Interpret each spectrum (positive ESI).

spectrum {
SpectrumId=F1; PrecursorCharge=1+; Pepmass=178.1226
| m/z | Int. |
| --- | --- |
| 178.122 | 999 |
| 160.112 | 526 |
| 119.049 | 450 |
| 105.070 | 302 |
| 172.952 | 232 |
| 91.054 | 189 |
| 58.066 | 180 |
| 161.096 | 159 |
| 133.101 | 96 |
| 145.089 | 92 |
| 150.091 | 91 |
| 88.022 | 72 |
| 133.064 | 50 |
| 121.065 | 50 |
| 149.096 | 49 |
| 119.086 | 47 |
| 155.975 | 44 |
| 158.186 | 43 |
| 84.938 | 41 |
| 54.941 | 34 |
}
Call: Ion C11H16NO+, likely [M+H]+ of C11H15NO; structure open. Elutes at 2.7 min.
Peaks: m/z 58.066 C3H8N+ (loss of C8H8O); m/z 91.054 C7H7+ (loss of C4H9NO); m/z 105.070 C8H9+ (loss of C3H7NO); m/z 119.049 C8H7O+ (loss of C3H9N); m/z 119.086 C9H11+ (loss of C2H5NO); m/z 121.065 C8H9O+ (loss of C3H7N); m/z 133.064 C9H9O+ (loss of C2H7N); m/z 133.101 C10H13+ (loss of CH3NO); m/z 145.089 C10H11N+•; m/z 149.096 C10H13O+ (loss of CH3N); m/z 150.091 C9H12NO+ (loss of C2H4); m/z 160.112 C11H14N+ (loss of H2O); m/z 161.096 C11H13O+ (loss of NH3); m/z 178.122 C11H16NO+ precursor

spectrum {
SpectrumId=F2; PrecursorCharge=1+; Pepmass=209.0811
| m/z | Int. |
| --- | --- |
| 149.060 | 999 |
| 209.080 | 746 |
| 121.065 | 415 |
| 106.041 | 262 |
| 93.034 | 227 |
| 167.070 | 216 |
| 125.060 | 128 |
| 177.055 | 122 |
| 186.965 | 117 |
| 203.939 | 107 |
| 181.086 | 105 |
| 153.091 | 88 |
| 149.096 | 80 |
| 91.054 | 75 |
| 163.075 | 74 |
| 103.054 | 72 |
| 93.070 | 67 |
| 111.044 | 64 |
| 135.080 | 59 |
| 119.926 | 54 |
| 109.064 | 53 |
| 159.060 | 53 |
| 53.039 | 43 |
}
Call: Composition C11H13O4+; not identified further. Elutes at 2.7 min.
Peaks: m/z 53.039 C4H5+ (loss of C7H8O4); m/z 91.054 C7H7+ (loss of C4H6O4); m/z 93.034 C6H5O+ (loss of C5H8O3); m/z 93.070 C7H9+ (loss of C4H4O4); m/z 103.054 C8H7+ (loss of C3H6O4); m/z 106.041 C7H6O+•; m/z 109.064 C7H9O+ (loss of C4H4O3); m/z 111.044 C6H7O2+ (loss of C5H6O2); m/z 121.065 C8H9O+ (loss of C3H4O3); m/z 125.060 C7H9O2+ (loss of C4H4O2); m/z 135.080 C9H11O+ (loss of C2H2O3); m/z 149.060 C9H9O2+ (loss of C2H4O2); m/z 153.091 C9H13O2+ (loss of C2O2); m/z 163.075 C10H11O2+ (loss of CH2O2); m/z 167.070 C9H11O3+ (loss of C2H2O); m/z 177.055 C10H9O3+ (loss of CH4O); m/z 181.086 C10H13O3+ (loss of CO); m/z 209.080 C11H13O4+ precursor

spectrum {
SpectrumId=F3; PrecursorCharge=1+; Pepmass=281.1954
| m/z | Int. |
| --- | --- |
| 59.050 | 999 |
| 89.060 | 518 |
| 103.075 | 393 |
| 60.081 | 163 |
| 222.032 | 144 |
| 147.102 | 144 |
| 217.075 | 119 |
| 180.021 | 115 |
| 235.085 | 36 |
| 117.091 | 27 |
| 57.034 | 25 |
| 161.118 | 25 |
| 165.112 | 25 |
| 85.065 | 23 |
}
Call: Ion C13H29O6+, likely [M+H]+ of C13H28O6; structure open. Likely class: Organooxygen compounds. Elutes at 2.8 min.
Peaks: m/z 59.050 C3H7O+; m/z 89.060 C4H9O2+ (loss of C9H20O4); m/z 103.075 C5H11O2+ (loss of C8H18O4); m/z 147.102 C7H15O3+ (loss of C6H14O3)

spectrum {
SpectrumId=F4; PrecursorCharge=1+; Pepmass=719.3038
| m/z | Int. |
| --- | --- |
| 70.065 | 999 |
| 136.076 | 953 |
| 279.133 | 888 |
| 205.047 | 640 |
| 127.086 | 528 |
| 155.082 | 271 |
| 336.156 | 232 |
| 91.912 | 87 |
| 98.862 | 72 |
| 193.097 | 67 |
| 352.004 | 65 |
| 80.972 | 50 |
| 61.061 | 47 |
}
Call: Composition C36H43N6O10+; not identified further. Likely class: Polypeptides. Elutes at 2.8 min.
Peaks: m/z 70.065 C4H8N+; m/z 127.086 C6H11N2O+; m/z 136.076 C8H10NO+; m/z 155.082 C7H11N2O2+; m/z 193.097 C10H13N2O2+; m/z 205.047 C7H5N6O2+; m/z 279.133 C14H19N2O4+; m/z 336.156 C16H22N3O5+

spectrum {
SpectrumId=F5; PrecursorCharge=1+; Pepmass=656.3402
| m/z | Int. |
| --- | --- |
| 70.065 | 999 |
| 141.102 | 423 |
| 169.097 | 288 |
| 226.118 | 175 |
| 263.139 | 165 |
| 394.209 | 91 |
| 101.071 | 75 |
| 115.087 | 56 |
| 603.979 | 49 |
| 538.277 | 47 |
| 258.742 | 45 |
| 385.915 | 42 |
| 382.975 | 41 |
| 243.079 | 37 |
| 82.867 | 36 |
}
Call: Ion C32H46N7O8+, likely [M+H]+ of C32H45N7O8; structure open. Likely class: Polypeptides. Elutes at 2.8 min.
Possible structures for C32H45N7O8 [M+H]+ (probability): CC(N)C(=O)N1CCCC1C(=O)N1CCCC1C(=O)NC(CCC(N)=O)C(=O)N1CCCC1C(=O)NC(Cc1ccccc1)C(=O)O (in silico) 0.22; not listed 0.78
Peaks: m/z 70.065 C4H8N+; m/z 101.071 C4H9N2O+; m/z 115.087 C5H11N2O+; m/z 141.102 C7H13N2O+; m/z 169.097 C8H13N2O2+; m/z 226.118 C10H16N3O3+; m/z 263.139 C14H19N2O3+; m/z 394.209 C18H28N5O5+; m/z 538.277 C27H36N7O5+ (loss of C5H10O3)

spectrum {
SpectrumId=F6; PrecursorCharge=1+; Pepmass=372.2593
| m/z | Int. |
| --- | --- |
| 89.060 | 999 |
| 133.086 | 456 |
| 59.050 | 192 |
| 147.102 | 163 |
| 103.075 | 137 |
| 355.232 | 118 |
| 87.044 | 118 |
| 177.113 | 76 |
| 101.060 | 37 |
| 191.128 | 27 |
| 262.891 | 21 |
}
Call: Ion C16H38NO8+, likely [M+NH4]+ of C16H34O8; structure open. Likely class: Organooxygen compounds. Elutes at 2.8 min.
Possible structures for C16H34O8 [M+NH4]+ (probability): COCCOCCOCCOCCOCCOCCOCCOC 0.08; CC(O)COC(C)COCCOCCOCCOCCOCCO (in silico) 0.06; OCCCOCCOCCOCCOCCOCCOCCCO 0.04; not listed 0.82
Peaks: m/z 59.050 C3H7O+; m/z 87.044 C4H7O2+; m/z 89.060 C4H9O2+; m/z 103.075 C5H11O2+; m/z 133.086 C6H13O3+; m/z 147.102 C7H15O3+; m/z 177.113 C8H17O4+ (loss of C8H21NO4); m/z 355.232 C16H35O8+ (loss of NH3)

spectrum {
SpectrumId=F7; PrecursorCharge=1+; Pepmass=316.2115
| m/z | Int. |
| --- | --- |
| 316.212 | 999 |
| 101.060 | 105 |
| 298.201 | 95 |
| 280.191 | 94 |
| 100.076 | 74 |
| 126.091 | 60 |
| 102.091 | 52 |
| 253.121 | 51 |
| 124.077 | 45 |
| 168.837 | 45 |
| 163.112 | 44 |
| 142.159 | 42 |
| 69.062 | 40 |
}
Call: Ion formula probably C16H30NO5+. Elutes at 2.8 min.
Peaks: m/z 100.076 C5H10NO+; m/z 101.060 C5H9O2+; m/z 102.091 C5H12NO+; m/z 126.091 C7H12NO+ (loss of C9H18O4); m/z 142.159 C9H20N+ (loss of C7H10O5); m/z 163.112 C11H15O+ (loss of C5H15NO4); m/z 280.191 C16H26NO3+ (loss of 2 H2O); m/z 298.201 C16H28NO4+ (loss of H2O); m/z 316.212 C16H30NO5+ precursor

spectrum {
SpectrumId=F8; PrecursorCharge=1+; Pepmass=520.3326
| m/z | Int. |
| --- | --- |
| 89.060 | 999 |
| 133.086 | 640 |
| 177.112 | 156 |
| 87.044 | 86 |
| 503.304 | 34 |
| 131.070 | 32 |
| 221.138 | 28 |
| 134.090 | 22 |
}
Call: Level 2: undecaethylene glycol | C22H46O12 | [M+NH4]+ | OCCOCCOCCOCCOCCOCCOCCOCCOCCOCCOCCO. Elutes at 2.9 min.
Peaks: m/z 87.044 C4H7O2+; m/z 89.060 C4H9O2+ (piece *CCOCCO); m/z 131.070 C6H11O3+; m/z 133.086 C6H13O3+ (piece *CCOCCOCCO); m/z 177.112 C8H17O4+ (piece *CCOCCOCCOCCO); m/z 221.138 C10H21O5+ (piece *CCOCCOCCOCCOCCO); m/z 503.304 C22H47O12+ (loss of NH3)

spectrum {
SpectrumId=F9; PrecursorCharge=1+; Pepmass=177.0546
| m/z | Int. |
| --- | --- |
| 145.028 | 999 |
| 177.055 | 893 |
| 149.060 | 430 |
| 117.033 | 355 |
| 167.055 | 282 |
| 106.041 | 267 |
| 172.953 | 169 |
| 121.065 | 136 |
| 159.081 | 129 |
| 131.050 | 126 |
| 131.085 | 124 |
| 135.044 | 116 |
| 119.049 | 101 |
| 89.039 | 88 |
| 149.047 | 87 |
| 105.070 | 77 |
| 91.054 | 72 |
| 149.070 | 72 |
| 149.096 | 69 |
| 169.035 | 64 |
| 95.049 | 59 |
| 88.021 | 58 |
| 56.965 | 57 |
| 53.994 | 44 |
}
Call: Composition C10H9O3+; not identified further. Elutes at 2.9 min.
Peaks: m/z 89.039 C7H5+ (loss of C3H4O3); m/z 91.054 C7H7+ (loss of C3H2O3); m/z 95.049 C6H7O+ (loss of C4H2O2); m/z 105.070 C8H9+ (loss of C2O3); m/z 106.041 C7H6O+•; m/z 117.033 C8H5O+ (loss of C2H4O2); m/z 119.049 C8H7O+ (loss of C2H2O2); m/z 121.065 C8H9O+ (loss of C2O2); m/z 131.050 C9H7O+ (loss of CH2O2); m/z 135.044 C8H7O2+ (loss of C2H2O); m/z 145.028 C9H5O2+ (loss of CH4O); m/z 149.060 C9H9O2+ (loss of CO); m/z 177.055 C10H9O3+ precursor

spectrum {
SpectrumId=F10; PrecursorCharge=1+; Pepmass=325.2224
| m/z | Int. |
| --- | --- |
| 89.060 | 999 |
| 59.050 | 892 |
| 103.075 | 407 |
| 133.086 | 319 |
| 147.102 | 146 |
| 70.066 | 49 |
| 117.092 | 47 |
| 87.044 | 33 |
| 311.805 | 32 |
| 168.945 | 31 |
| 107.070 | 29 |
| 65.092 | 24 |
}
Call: Ion C15H33O7+, likely [M+H]+ of C15H32O7; structure open. Likely class: Organooxygen compounds. Elutes at 2.9 min.
Possible structures for C15H32O7 [M+H]+ (probability): OCCCOCCCOCCCOCCOCCOCCO (in silico) 0.06; CCOCCOCCOCCOCCOCCOCCOC 0.05; COCCOCCCOCCOCCOCCOCCOC (in silico) 0.03; not listed 0.86
Peaks: m/z 59.050 C3H7O+; m/z 89.060 C4H9O2+; m/z 103.075 C5H11O2+; m/z 117.092 C6H13O2+; m/z 133.086 C6H13O3+ (loss of C9H20O4); m/z 147.102 C7H15O3+ (loss of C8H18O4)

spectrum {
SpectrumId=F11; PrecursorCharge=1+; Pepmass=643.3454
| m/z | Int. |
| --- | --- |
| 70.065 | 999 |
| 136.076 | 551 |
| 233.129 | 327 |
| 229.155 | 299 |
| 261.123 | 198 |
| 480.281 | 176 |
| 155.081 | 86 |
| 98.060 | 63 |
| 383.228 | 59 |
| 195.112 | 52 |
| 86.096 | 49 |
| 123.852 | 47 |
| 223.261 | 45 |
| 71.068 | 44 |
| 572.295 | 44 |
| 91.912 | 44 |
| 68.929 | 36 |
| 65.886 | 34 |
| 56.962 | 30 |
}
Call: Ion C32H47N6O8+, likely [M+H]+ of C32H46N6O8; structure open. Likely class: Polypeptides. Elutes at 2.9 min.
Possible structures for C32H46N6O8 [M+H]+ (probability): CCC(C)C(NC(=O)C1CCCN1C(=O)CNC(=O)C1CCCN1C(=O)C1CCCN1C(=O)C(N)Cc1ccc(O)cc1)C(=O)O (in silico) 0.09; CC(C)CC(NC(=O)C1CCCN1C(=O)CNC(=O)C1CCCN1C(=O)C1CCCN1C(=O)C(N)Cc1ccc(O)cc1)C(=O)O (in silico) 0.07; not listed 0.84
Peaks: m/z 70.065 C4H8N+; m/z 86.096 C5H12N+; m/z 98.060 C5H8NO+; m/z 136.076 C8H10NO+; m/z 155.081 C7H11N2O2+; m/z 195.112 C10H15N2O2+; m/z 229.155 C11H21N2O3+; m/z 233.129 C13H17N2O2+; m/z 261.123 C14H17N2O3+; m/z 383.228 C18H31N4O5+; m/z 480.281 C23H38N5O6+ (loss of C9H9NO2)

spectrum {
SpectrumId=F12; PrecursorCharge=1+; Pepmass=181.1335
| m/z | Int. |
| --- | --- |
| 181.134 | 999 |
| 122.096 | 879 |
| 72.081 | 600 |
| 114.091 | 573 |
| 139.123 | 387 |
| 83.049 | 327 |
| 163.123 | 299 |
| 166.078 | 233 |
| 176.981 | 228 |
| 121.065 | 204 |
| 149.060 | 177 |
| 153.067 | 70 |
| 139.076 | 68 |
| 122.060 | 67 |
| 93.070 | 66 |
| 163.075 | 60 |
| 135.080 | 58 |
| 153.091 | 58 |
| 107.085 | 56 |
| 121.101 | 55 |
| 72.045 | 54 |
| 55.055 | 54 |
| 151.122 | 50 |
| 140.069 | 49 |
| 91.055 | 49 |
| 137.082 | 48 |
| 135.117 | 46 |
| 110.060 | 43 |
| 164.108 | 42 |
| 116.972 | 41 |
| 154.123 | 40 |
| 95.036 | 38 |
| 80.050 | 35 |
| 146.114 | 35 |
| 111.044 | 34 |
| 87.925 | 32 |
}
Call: Composition C10H17N2O+; not identified further. Elutes at 2.9 min.
Peaks: m/z 55.055 C4H7+ (loss of C6H10N2O); m/z 72.045 C3H6NO+ (loss of C7H11N); m/z 72.081 C4H10N+ (loss of C6H7NO); m/z 80.050 C5H6N+ (loss of C5H11NO); m/z 83.049 C5H7O+ (loss of C5H10N2); m/z 91.055 C7H7+ (loss of C3H10N2O); m/z 93.070 C7H9+ (loss of C3H8N2O); m/z 107.085 C8H11+ (loss of C2H6N2O); m/z 110.060 C6H8NO+ (loss of C4H9N); m/z 114.091 C6H12NO+ (loss of C4H5N); m/z 121.065 C8H9O+ (loss of C2H8N2); m/z 121.101 C9H13+ (loss of CH4N2O); m/z 122.060 C7H8NO+ (loss of C3H9N); m/z 122.096 C8H12N+ (loss of C2H5NO); m/z 135.080 C9H11O+ (loss of CH6N2); m/z 139.123 C8H15N2+ (loss of C2H2O); m/z 151.122 C9H15N2+ (loss of CH2O); m/z 154.123 C9H16NO+ (loss of HCN); m/z 163.123 C10H15N2+ (loss of H2O); m/z 164.108 C10H14NO+ (loss of NH3); m/z 181.134 C10H17N2O+ precursor

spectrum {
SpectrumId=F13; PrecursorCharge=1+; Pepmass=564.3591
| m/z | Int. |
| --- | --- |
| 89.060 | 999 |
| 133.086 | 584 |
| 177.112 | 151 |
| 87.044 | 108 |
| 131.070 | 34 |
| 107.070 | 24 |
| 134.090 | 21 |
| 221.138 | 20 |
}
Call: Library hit: dodecaethylene glycol; C24H50O13; [M+NH4]+; OCCOCCOCCOCCOCCOCCOCCOCCOCCOCCOCCOCCO. Elutes at 3.0 min.
Peaks: m/z 87.044 C4H7O2+; m/z 89.060 C4H9O2+ (piece *CCOCCO); m/z 131.070 C6H11O3+; m/z 133.086 C6H13O3+ (piece *CCOCCOCCO); m/z 177.112 C8H17O4+ (piece *CCOCCOCCOCCO); m/z 221.138 C10H21O5+ (piece *CCOCCOCCOCCOCCO)

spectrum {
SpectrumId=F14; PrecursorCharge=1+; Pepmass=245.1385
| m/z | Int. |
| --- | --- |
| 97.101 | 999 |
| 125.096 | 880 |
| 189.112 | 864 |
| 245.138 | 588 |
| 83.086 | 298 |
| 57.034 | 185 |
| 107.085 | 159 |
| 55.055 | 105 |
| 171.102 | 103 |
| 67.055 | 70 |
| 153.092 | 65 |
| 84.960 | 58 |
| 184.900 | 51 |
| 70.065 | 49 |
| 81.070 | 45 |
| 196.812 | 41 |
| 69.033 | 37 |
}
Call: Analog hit: Diethyl 2-methyl-3-oxosuccinate | CCOC(=O)C(=O)C(C)C(=O)OCC | [M+H]+ | delta +42.0470 | +C3H6. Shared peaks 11, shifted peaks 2. Ion C12H21O5+, neutral C12H20O5. The scaffold is a hypothesis. Elutes at 3.0 min.
Peaks: m/z 55.055 C4H7+ (loss of C8H14O5); m/z 57.034 C3H5O+ (loss of C9H16O4); m/z 67.055 C5H7+ (loss of C7H14O5); m/z 69.033 C4H5O+ (loss of C8H16O4); m/z 81.070 C6H9+ (loss of C6H12O5); m/z 83.086 C6H11+ (loss of C6H10O5); m/z 97.101 C7H13+ (loss of C5H8O5); m/z 107.085 C8H11+ (loss of C4H10O5); m/z 125.096 C8H13O+ (loss of C4H8O4); m/z 153.092 C9H13O2+ (loss of C3H8O3); m/z 171.102 C9H15O3+ (loss of C3H6O2); m/z 189.112 C9H17O4+ (loss of C3H4O); m/z 245.138 C12H21O5+ precursor

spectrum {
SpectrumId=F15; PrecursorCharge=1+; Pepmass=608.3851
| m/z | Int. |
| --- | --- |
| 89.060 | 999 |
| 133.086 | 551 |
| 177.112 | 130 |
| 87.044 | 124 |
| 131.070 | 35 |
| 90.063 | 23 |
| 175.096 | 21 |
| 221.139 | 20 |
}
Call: [M+NH4]+ of C26H54O14. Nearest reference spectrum HO-PEG13-OH, OCCOCCOCCOCCOCCOCCOCCOCCOCCOCCOCCOCCOCCO; the fit is partial, so an isomer is as likely. Elutes at 3.0 min.
Peaks: m/z 87.044 C4H7O2+; m/z 89.060 C4H9O2+; m/z 133.086 C6H13O3+; m/z 177.112 C8H17O4+; m/z 221.139 C10H21O5+

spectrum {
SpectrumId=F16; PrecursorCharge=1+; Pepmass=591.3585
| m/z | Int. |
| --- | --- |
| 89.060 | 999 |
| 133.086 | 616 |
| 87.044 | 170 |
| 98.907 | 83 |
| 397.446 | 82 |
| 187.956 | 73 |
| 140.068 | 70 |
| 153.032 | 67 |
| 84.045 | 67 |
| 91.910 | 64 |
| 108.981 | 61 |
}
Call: [M+H]+ of C26H54O14: HO-PEG13-OH, OCCOCCOCCOCCOCCOCCOCCOCCOCCOCCOCCOCCOCCO. Likely class: Organooxygen compounds. Elutes at 3.1 min.
Possible structures for C26H54O14 [M+H]+ (probability): HO-PEG13-OH, OCCOCCOCCOCCOCCOCCOCCOCCOCCOCCOCCOCCOCCO 0.93; not listed 0.07
Peaks: m/z 87.044 C4H7O2+; m/z 89.060 C4H9O2+ (piece *CCOCCO); m/z 133.086 C6H13O3+ (piece *CCOCCOCCO)

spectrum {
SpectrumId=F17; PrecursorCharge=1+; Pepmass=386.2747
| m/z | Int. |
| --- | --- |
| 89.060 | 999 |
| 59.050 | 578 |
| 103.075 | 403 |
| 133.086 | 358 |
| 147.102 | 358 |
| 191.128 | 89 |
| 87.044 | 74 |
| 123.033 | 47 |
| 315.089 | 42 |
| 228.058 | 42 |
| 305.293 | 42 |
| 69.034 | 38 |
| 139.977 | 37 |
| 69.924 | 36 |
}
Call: Ion C17H40NO8+, likely [M+NH4]+ of C17H36O8; structure open. Likely class: Organooxygen compounds. Elutes at 3.1 min.
Peaks: m/z 59.050 C3H7O+; m/z 87.044 C4H7O2+; m/z 89.060 C4H9O2+; m/z 103.075 C5H11O2+; m/z 133.086 C6H13O3+; m/z 147.102 C7H15O3+; m/z 191.128 C9H19O4+ (loss of C8H21NO4)

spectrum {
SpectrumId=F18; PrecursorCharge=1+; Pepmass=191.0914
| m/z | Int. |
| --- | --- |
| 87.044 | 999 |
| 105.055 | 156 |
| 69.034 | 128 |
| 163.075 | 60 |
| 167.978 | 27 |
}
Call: Ion C8H15O5+, likely [M+H]+ of C8H14O5; structure open. Elutes at 3.1 min.
Possible structures for C8H14O5 [M+H]+ (probability): CC(O)CC(=O)OC(C)CC(=O)O 0.26; not listed 0.74
Peaks: m/z 69.034 C4H5O+ (loss of C4H10O4); m/z 87.044 C4H7O2+ (loss of C4H8O3); m/z 105.055 C4H9O3+ (loss of C4H6O2)

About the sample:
Source: Homo sapiens
MS platform: Q Exactive
Time: waking
Extract: 80% methanol
Material: saliva
Data set: SEED - Saliva Dataset
Keywords: saliva, human, SEED
MassIVE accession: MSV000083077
